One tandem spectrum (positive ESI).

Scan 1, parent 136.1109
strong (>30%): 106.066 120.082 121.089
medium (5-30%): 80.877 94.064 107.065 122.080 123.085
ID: Composition C9H14N+; not identified further. RT = 12.2 min.
Peaks:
  120.082 C8H10N+ loss of CH4
  106.066 C7H8N+ loss of C2H6
  94.064 C6H8N+ loss of C3H6

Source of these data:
The study covers: Acropora, Porites
Instrument: maXis
Method: maXis qTOF positive mode
Material: coral or algae tissue disc
Transect sample: B
Setting: Flint island
Extract: 70% methanol
Study: Southern Line Islands Coral Interactions metabolome
Accession: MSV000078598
